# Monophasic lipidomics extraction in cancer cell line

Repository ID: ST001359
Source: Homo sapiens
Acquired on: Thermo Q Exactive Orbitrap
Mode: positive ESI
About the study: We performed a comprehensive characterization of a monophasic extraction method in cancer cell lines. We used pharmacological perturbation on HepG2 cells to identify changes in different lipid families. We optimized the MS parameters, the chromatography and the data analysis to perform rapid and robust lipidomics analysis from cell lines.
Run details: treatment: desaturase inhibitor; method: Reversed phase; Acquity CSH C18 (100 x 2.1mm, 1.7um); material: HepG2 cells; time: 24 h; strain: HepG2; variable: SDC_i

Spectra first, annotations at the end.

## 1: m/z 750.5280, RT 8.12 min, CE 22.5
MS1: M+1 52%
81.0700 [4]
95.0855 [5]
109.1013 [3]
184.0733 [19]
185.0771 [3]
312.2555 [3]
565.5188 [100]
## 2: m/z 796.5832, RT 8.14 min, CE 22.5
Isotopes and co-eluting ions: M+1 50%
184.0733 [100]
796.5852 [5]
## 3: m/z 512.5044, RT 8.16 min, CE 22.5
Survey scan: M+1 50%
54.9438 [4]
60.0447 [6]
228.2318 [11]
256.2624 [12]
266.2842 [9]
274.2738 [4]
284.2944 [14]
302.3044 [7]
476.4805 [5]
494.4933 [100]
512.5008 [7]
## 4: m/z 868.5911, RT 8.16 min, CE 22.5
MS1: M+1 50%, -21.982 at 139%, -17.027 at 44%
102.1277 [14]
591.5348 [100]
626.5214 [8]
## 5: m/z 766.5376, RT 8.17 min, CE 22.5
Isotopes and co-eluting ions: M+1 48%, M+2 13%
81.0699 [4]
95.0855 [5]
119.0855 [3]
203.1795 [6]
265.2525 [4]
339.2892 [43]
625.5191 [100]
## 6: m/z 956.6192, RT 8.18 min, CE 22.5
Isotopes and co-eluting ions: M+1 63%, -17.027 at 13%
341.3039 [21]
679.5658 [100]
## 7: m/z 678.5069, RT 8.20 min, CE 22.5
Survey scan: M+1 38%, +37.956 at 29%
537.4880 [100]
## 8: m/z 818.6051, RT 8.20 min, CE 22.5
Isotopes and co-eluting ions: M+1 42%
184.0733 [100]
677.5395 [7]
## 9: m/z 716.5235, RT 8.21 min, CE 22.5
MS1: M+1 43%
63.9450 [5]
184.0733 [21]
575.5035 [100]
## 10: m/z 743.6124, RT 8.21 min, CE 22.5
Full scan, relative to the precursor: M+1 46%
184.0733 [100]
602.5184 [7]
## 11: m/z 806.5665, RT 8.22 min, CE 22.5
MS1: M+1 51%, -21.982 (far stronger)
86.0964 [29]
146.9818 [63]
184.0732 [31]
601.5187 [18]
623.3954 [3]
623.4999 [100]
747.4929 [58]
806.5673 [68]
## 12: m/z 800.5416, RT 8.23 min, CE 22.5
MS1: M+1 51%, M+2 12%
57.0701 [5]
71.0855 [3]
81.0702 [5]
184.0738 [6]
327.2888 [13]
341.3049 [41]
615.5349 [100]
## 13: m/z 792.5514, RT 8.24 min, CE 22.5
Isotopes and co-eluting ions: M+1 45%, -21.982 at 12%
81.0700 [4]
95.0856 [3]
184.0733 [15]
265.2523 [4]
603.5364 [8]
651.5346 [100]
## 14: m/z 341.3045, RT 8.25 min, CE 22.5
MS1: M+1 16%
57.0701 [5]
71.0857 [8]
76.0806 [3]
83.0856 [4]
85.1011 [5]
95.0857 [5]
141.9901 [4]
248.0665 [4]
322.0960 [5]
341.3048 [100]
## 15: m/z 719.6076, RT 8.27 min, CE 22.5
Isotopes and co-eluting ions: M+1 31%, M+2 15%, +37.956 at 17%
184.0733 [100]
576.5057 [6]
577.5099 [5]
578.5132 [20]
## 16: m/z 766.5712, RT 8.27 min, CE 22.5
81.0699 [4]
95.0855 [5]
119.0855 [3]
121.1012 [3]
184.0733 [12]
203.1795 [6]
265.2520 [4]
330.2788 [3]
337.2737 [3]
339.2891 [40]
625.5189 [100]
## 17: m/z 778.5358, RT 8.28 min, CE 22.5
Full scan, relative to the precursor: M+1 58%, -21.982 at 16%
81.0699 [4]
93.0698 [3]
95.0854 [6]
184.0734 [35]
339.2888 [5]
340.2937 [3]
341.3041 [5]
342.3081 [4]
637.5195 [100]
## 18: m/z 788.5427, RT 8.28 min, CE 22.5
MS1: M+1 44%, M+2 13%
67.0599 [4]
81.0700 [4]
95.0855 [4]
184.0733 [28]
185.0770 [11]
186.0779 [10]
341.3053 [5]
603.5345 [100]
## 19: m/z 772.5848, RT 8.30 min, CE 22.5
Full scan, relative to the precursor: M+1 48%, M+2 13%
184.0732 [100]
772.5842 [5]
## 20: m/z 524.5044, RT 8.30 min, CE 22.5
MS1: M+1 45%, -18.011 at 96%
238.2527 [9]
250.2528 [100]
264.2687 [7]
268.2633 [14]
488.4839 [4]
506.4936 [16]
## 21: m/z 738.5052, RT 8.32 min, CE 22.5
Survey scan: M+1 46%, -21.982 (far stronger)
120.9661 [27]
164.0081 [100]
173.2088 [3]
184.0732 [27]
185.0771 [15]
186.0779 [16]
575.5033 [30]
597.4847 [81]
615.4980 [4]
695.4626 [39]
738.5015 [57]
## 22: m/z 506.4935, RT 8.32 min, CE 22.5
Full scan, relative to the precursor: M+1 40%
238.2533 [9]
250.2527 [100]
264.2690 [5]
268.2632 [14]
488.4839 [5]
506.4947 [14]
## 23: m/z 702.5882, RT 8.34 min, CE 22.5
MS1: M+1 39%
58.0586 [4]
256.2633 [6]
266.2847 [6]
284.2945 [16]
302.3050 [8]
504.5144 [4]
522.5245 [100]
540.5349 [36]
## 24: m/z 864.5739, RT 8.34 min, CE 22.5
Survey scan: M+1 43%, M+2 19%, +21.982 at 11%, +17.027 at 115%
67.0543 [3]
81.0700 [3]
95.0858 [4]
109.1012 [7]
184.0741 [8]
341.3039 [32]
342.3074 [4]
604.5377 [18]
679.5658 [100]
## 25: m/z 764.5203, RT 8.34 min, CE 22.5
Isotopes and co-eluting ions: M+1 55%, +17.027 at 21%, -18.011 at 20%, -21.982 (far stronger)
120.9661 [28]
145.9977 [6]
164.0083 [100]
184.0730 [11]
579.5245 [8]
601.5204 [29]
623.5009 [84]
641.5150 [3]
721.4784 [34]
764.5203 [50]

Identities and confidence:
1 (750.5280): Level 3: PS 33:0 | C39H76NO10P | [M+H]+. Sum composition; the individual chains are not resolved.
2 (796.5832): Ion formula probably C45H83NO8P+.
3 (512.5044): Lipid Cer 32:0;O2 (C32H65NO3, [M+H]+); chains and positions are not fixed. (p = 0.96)
4 (868.5911): Likely formula C44H83O13P ([M+NH4]+, ion C44H87NO13P+). Class: Glycerophospholipids. (p = 0.96)
5 (766.5376): PE 38:5, C43H76NO8P, [M+H]+; phosphatidylethanolamine by its class-specific fragments. Sum composition; the individual chains are not resolved.
6 (956.6192): phosphatidylinositol; PI 42:6; C51H87O13P; [M+NH4]+.
7 (678.5069): [M+H]+ of PE 31:0, C36H72NO8P (rule-based lipid annotation). Sum composition; the individual chains are not resolved.
8 (818.6051): ether phosphatidylcholine; PC O-40:7; C48H84NO7P; [M+H]+. Only the total of carbons and double bonds is known.
9 (716.5235): The ion is C39H75NO8P+. Class: Glycerophospholipids.
10 (743.6124): Lipid SM 37:2;O2 (C42H83N2O6P, [M+H]+); chains and positions are not fixed. (p = 0.97)
11 (806.5665): The ion is C44H82NNaO8P+. Class: Glycerophospholipids. (p = 0.90)
12 (800.5416): [M+H]+ of PS 37:3, C43H78NO10P (rule-based lipid annotation). Sum composition; the individual chains are not resolved.
13 (792.5514): The ion is C45H79NO8P+. (p = 0.98)
14 (341.3045): The ion is C21H41O3+. May be an in-source fragment. (p = 0.99)
15 (719.6076): Level 3: SM 35:0;O2 | C40H83N2O6P | [M+H]+.
16 (766.5712): The ion is C44H81NO7P+. (p = 0.90)
17 (778.5358): The ion is C44H77NO8P+. (p = 1.00)
18 (788.5427): [M+H]+ of PS 36:2, C42H78NO10P (rule-based lipid annotation). Sum composition; the individual chains are not resolved.
19 (772.5848): Likely formula C43H82NO8P ([M+H]+, ion C43H83NO8P+). Class: Glycerophospholipids. (p = 0.96)
20 (524.5044): Likely formula C33H65NO3 ([M+H]+, ion C33H66NO3+). Class: Sphingolipids.
21 (738.5052): The ion is C39H74NNaO8P+.
22 (506.4935): The ion is C33H64NO2+. Class: Sphingolipids. (p = 1.00) Possibly an in-source product of 20.
23 (702.5882): C40H79NO8, seen as [M+H]+: HexCer 34:0;O2. Class: hexosylceramide.
24 (864.5739): Fragments are those of a phosphatidylserine. Mass fits PS 42:6, C48H82NO10P, as [M+H]+. Only the total of carbons and double bonds is known.
25 (764.5203): The ion is C41H76NNaO8P+. Class: Glycerophospholipids.
